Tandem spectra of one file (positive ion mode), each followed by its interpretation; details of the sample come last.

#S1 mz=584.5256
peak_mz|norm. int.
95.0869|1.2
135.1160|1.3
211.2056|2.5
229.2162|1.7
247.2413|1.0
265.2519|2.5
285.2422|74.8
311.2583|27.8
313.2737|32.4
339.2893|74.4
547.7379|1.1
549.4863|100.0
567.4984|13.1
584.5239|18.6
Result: Assigned ions: 549.4863 C35H65O4+, 339.2893 C21H39O3+, 313.2737 C19H37O3+, 285.2422 C17H33O3+. diacylglycerol; DG 32:1; C35H66O5; [M+NH4]+. RT = 444 s

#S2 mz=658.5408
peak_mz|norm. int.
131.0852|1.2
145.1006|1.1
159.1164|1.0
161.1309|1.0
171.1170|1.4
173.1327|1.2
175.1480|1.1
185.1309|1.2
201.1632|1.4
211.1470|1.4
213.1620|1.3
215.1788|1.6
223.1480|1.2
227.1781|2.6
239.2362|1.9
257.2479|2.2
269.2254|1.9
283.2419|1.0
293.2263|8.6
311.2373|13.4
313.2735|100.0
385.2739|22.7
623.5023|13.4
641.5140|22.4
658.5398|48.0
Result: Fragments are those of a diacylglycerol. Mass fits DG 16:0_22:6, C41H68O5, as [M+NH4]+. Chain lengths come from the fragments; sn-positions and double-bond positions are open. RT = 446 s

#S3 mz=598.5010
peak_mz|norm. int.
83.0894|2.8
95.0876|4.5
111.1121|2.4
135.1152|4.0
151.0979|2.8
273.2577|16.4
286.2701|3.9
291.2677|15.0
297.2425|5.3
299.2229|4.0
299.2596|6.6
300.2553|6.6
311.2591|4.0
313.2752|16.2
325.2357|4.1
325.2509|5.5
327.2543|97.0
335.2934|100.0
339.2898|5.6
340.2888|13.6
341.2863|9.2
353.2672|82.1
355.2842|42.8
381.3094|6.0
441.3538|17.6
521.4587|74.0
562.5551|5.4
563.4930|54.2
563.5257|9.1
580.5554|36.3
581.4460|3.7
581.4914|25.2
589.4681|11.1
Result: Main product ions: 335.2934 C22H39O2+, 327.2543 C19H35O4+. The ion is C35H68NO6+. Likely class: Glycerolipids. RT = 446 s

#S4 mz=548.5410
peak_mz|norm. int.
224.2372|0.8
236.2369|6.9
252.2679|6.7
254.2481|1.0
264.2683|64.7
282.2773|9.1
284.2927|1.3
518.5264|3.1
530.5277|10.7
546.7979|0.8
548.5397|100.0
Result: The ion is C36H70NO2+. RT = 445 s

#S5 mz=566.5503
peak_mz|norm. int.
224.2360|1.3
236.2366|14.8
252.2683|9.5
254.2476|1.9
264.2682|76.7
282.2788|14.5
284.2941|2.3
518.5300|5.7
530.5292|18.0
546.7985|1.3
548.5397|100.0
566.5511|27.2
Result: Assigned ions: 548.5397 C36H70NO2+, 530.5292 C36H68NO+, 264.2682 C18H34N+. [M+H]+ of Cer 18:1;O2/18:0, C36H71NO3 (rule-based lipid annotation). RT = 446 s

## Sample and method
Sample origin: Homo sapiens
Sample metadata: treatment: BSA-oleate; strain: HuH-7_Lok; material: HuH-7_Lok liver cell line cells; genotype: PNPLA3 I148M variant overexpression; medium: delipidated serum DMEM; dose: 200 µM oleate for 24 h
Title: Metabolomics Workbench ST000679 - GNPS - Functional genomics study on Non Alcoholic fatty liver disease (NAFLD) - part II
